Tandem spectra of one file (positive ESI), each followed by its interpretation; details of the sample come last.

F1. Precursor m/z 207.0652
strong (>30%): 207.0649 [precursor] 175.0387 [C10H7O3+ (CH4O lost)] 147.0439 [C9H7O2+ (C2H4O2 lost)] 119.0492 [C8H7O+ (C3H4O3 lost)] 91.0546 [C7H7+] 85.0289 [C4H5O2+]
medium (5-30%): 192.0413 [C10H8O4+•] 179.0702 [C10H11O3+ (CO lost)] 164.0466 157.0396 149.0232 [C8H5O3+ (C3H6O lost)] 147.1166 132.0211 123.1167 119.0851 [C9H11+ (C2O4 lost)] 118.0414 109.1015 107.0857 [C8H11+ (C3O4 lost)] 105.0702 [C8H9+] 81.0704 79.0547 [C6H7+] 65.0393 [C5H5+]
Annotation: Ion formula C11H11O4+; adduct and structure open. Confidence 1.00. Energy setting: 27.5.

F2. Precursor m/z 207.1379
strong (>30%): 207.1371 [precursor] 189.1265 149.0959 [C10H13O+ (C3H6O lost)] 147.1169 [C11H15+ (C2H4O2 lost)] 137.0958 [C9H13O+ (C4H6O lost)] 123.0802 [C8H11O+ (C5H8O lost)] 121.1012 [C9H13+ (C4H6O2 lost)] 119.0856 [C9H11+ (C4H8O2 lost)] 109.1015 [C8H13+ (C5H6O2 lost)] 109.0650 [C7H9O+ (C6H10O lost)] 107.0860 [C8H11+] 105.0701 [C8H9+] 95.0860 [C7H11+] 93.0702 [C7H9+] 91.0545 [C7H7+] 85.0288 [C4H5O2+] 83.0496 [C5H7O+] 81.0704 [C6H9+] 79.0547 [C6H7+] 69.0342 [C4H5O+] 67.0551 [C5H7+] 55.0550 [C4H7+]
Annotation: Ion formula C13H19O2+; adduct and structure open. Confidence 1.00. Energy setting: 27.5.

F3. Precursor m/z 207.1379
strong (>30%): 137.0959 [C9H13O+ (C4H6O lost)] 119.0856 [C9H11+ (C4H8O2 lost)] 109.0650 [C7H9O+ (C6H10O lost)] 105.0702 [C8H9+] 95.0858 [C7H11+]
medium (5-30%): 207.1374 [precursor] 189.1266 [C13H17O+ (H2O lost)] 161.1326 [C12H17+ (CH2O2 lost)] 149.0958 [C10H13O+ (C3H6O lost)] 147.1168 [C11H15+ (C2H4O2 lost)] 135.0803 [C9H11O+ (C4H8O lost)] 133.1013 [C10H13+ (C3H6O2 lost)] 123.0804 [C8H11O+ (C5H8O lost)] 109.1014 [C8H13+ (C5H6O2 lost)] 107.0856 [C8H11+] 95.0494 [C6H7O+] 93.0701 [C7H9+] 91.0546 [C7H7+] 81.0703 [C6H9+] 79.0549 [C6H7+] 67.0549 [C5H7+] 55.0550 [C4H7+]
Annotation: Ion formula C13H19O2+; adduct and structure open. Confidence 1.00. Energy setting: 27.5.

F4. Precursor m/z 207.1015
strong (>30%): 147.0803 [C10H11O+ (C2H4O2 lost)] 143.0855 [C11H11+ (CH2O2 + H2O lost)] 129.0698 [C10H9+ (C2H6O3 lost)] 119.0856 [C9H11+ (C3H4O3 lost)] 105.0701 [C8H9+] 91.0546 [C7H7+]
medium (5-30%): 207.1019 [precursor] 189.0907 [C12H13O2+ (H2O lost)] 165.0906 [C10H13O2+ (C2H2O lost)] 161.0961 [C11H13O+ (CH2O2 lost)] 145.0648 [C10H9O+ (C2H6O2 lost)] 133.1017 [C10H13+ (C2H2O3 lost)] 128.0620 [C10H8+•] 117.0699 [C9H9+ (C3H6O3 lost)] 93.0703 [C7H9+] 83.0497 [C5H7O+] 79.0548 [C6H7+] 69.0343 [C4H5O+] 67.0550 [C5H7+] 56.9656 55.0187 [C3H3O+]
weak (<5%): 95.0495 [C6H7O+]
Annotation: Ion formula C12H15O3+; adduct and structure open. Confidence 1.00. Energy setting: 27.5.

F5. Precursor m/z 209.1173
strong (>30%): 167.1428 151.1118 [C10H15O+ (C2H2O2 lost)] 83.0860 [C6H11+] 83.0497 [C5H7O+] 81.0340 [C5H5O+] 55.0551 [C4H7+]
medium (5-30%): 141.0543 [C7H9O3+ (C5H8 lost)] 133.1010 [C10H13+ (C2H4O3 lost)] 125.0960 [C8H13O+ (C4H4O2 lost)] 121.1012 [C9H13+ (C3H4O3 lost)] 113.0599 [C6H9O2+ (C6H8O lost)] 111.0805 [C7H11O+ (C5H6O2 lost)] 109.1014 [C8H13+] 109.0650 [C7H9O+] 107.0858 [C8H11+] 97.0651 [C6H9O+] 95.0495 [C6H7O+] 93.0703 [C7H9+] 85.0653 [C5H9O+] 81.0704 [C6H9+] 71.0498 [C4H7O+] 67.0550 [C5H7+]
Annotation: Ion formula C12H17O3+; adduct and structure open. Confidence 0.96. Energy setting: 27.5.

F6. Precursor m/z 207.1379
strong (>30%): 149.0960 [C10H13O+ (C3H6O lost)] 95.0859 [C7H11+] 67.0549 [C5H7+]
medium (5-30%): 207.1374 [precursor] 189.1271 [C13H17O+ (H2O lost)] 161.1317 [C12H17+ (CH2O2 lost)] 147.1168 [C11H15+ (C2H4O2 lost)] 123.0805 [C8H11O+ (C5H8O lost)] 121.1012 [C9H13+ (C4H6O2 lost)] 119.0855 [C9H11+ (C4H8O2 lost)] 107.0860 [C8H11+] 105.0703 [C8H9+] 93.0702 [C7H9+] 91.0546 [C7H7+] 85.0653 [C5H9O+] 57.0707 [C4H9+] 55.0550 [C4H7+]
weak (<5%): 165.1270 [C11H17O+ (C2H2O lost)] 123.1170 [C9H15+ (C4H4O2 lost)] 79.0546 [C6H7+]
Annotation: Ion formula C13H19O2+; adduct and structure open. Confidence 1.00. Energy setting: 27.5.
Chance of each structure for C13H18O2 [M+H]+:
- 0.08 4-Oxo-b-ionone, CC(=O)C=CC1=C(C)C(=O)CCC1(C)C
- 0.05 3,5,5-trimethyl-4-[(E)-3-oxobut-1-enyl]cyclohex-2-en-1-one, CC(=O)C=CC1C(C)=CC(=O)CC1(C)C
- 0.87 none of these

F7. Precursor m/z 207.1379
strong (>30%): 137.0959 [C9H13O+ (C4H6O lost)] 119.0856 [C9H11+ (C4H8O2 lost)] 109.0650 [C7H9O+ (C6H10O lost)] 105.0702 [C8H9+] 95.0858 [C7H11+]
medium (5-30%): 207.1374 [precursor] 189.1266 [C13H17O+ (H2O lost)] 161.1326 [C12H17+ (CH2O2 lost)] 149.0958 [C10H13O+ (C3H6O lost)] 147.1168 [C11H15+ (C2H4O2 lost)] 135.0803 [C9H11O+ (C4H8O lost)] 133.1013 [C10H13+ (C3H6O2 lost)] 123.0804 [C8H11O+ (C5H8O lost)] 109.1014 [C8H13+ (C5H6O2 lost)] 107.0856 [C8H11+] 95.0494 [C6H7O+] 93.0701 [C7H9+] 91.0546 [C7H7+] 81.0703 [C6H9+] 79.0549 [C6H7+] 67.0549 [C5H7+] 55.0550 [C4H7+]
Annotation: Ion formula C13H19O2+; adduct and structure open. Confidence 1.00. Energy setting: 27.5.

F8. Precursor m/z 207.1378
strong (>30%): 137.0958 [C9H13O+ (C4H6O lost)] 123.0803 [C8H11O+ (C5H8O lost)] 119.0855 [C9H11+ (C4H8O2 lost)] 109.0649 [C7H9O+ (C6H10O lost)] 107.0857 [C8H11+] 105.0700 [C8H9+] 95.0858 [C7H11+] 67.0549 [C5H7+]
medium (5-30%): 207.1373 [precursor] 161.1320 [C12H17+ (CH2O2 lost)] 149.0957 [C10H13O+ (C3H6O lost)] 147.1166 [C11H15+ (C2H4O2 lost)] 135.0802 [C9H11O+ (C4H8O lost)] 121.1011 [C9H13+ (C4H6O2 lost)] 109.1014 [C8H13+ (C5H6O2 lost)] 95.0494 [C6H7O+] 93.0701 [C7H9+] 91.0545 [C7H7+] 81.0703 [C6H9+] 79.0546 [C6H7+] 69.0341 [C4H5O+] 55.0550 [C4H7+]
Annotation: Ion formula C13H19O2+; adduct and structure open. Confidence 1.00. Energy setting: 27.5.

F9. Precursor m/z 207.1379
strong (>30%): 207.1374 [precursor] 189.1272 [C13H17O+ (H2O lost)] 161.1323 [C12H17+ (CH2O2 lost)] 161.0959 [C11H13O+ (C2H6O lost)] 149.0960 [C10H13O+ (C3H6O lost)] 147.1166 [C11H15+ (C2H4O2 lost)] 137.0960 [C9H13O+ (C4H6O lost)] 133.1010 [C10H13+ (C3H6O2 lost)] 119.0856 [C9H11+ (C4H8O2 lost)] 109.1013 [C8H13+ (C5H6O2 lost)] 107.0857 [C8H11+] 105.0701 [C8H9+] 95.0858 [C7H11+] 91.0546 [C7H7+]
medium (5-30%): 143.0851 [C11H11+ (C2H8O2 lost)] 135.1168 [C10H15+ (C3H4O2 lost)] 121.1013 [C9H13+ (C4H6O2 lost)] 93.0702 [C7H9+] 81.0703 [C6H9+] 69.0705 [C5H9+] 67.0549 [C5H7+] 55.0550 [C4H7+]
Annotation: Ion formula C13H19O2+; adduct and structure open. Confidence 1.00. Energy setting: 27.5.

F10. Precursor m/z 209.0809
strong (>30%): 191.0701 [C11H11O3+ (H2O lost)] 176.0466 [C10H8O3+•] 148.0517 [C9H8O2+•] 81.0340 [C5H5O+]
medium (5-30%): 167.0701 [C9H11O3+ (C2H2O lost)] 149.0598 [C9H9O2+ (C2H4O2 lost)] 141.0546 [C7H9O3+ (C4H4O lost)] 137.0595 [C8H9O2+ (C3H4O2 lost)] 135.0804 [C9H11O+ (C2H2O3 lost)] 121.0648 [C8H9O+ (C3H4O3 lost)] 113.0599 [C6H9O2+ (C5H4O2 lost)] 109.0288 [C6H5O2+] 107.0858 [C8H11+] 106.0416 [C7H6O+•] 105.0702 [C8H9+] 103.0546 [C8H7+] 95.0496 [C6H7O+] 91.0546 [C7H7+] 85.0653 [C5H9O+] 79.0548 [C6H7+] 71.0497 [C4H7O+] 53.0394 [C4H5+]
Annotation: Ion formula C11H13O4+; adduct and structure open. Confidence 1.00. Energy setting: 27.5.

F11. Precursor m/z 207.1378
strong (>30%): 207.1376 [precursor] 123.1168 [C9H15+ (C4H4O2 lost)] 85.0288 [C4H5O2+]
medium (5-30%): 189.1271 [C13H17O+ (H2O lost)] 151.0749 [C9H11O2+ (C4H8 lost)] 149.0958 [C10H13O+ (C3H6O lost)] 147.1167 [C11H15+ (C2H4O2 lost)] 147.0435 145.1010 [C11H13+ (C2H6O2 lost)] 125.0594 [C7H9O2+ (C6H10 lost)] 121.1011 [C9H13+ (C4H6O2 lost)] 119.0856 [C9H11+ (C4H8O2 lost)] 119.0492 [C8H7O+ (C5H12O lost)] 109.1014 [C8H13+ (C5H6O2 lost)] 109.0650 [C7H9O+ (C6H10O lost)] 107.0855 [C8H11+] 105.0700 [C8H9+] 95.0857 [C7H11+] 93.0699 [C7H9+] 91.0546 [C7H7+] 81.0705 [C6H9+] 67.0548 [C5H7+]
Annotation: Ion formula C13H19O2+; adduct and structure open. Confidence 0.99. Energy setting: 27.5.

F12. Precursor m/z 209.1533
strong (>30%): 167.1426 [C11H19O+ (C2H2O lost)] 121.1012 [C9H13+ (C4H8O2 lost)] 107.0857 [C8H11+] 93.0701 [C7H9+] 83.0860 [C6H11+] 83.0496 [C5H7O+] 55.0550 [C4H7+]
medium (5-30%): 209.1536 [precursor] 151.1115 [C10H15O+ (C3H6O lost)] 133.1010 [C10H13+ (C3H8O2 lost)] 123.1167 [C9H15+ (C4H6O2 lost)] 111.0805 [C7H11O+ (C6H10O lost)] 109.1012 [C8H13+] 105.0698 [C8H9+] 95.0857 [C7H11+] 95.0494 [C6H7O+] 91.0544 [C7H7+] 81.0703 [C6H9+] 79.0545 [C6H7+] 69.0704 [C5H9+] 69.0340 [C4H5O+] 67.0547 [C5H7+]
Annotation: Ion formula C13H21O2+; adduct and structure open. Confidence 1.00. Energy setting: 27.5.

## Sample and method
Species named by the depositors: Cercis glabra
Mass spectrometer: Q Exactive
Study: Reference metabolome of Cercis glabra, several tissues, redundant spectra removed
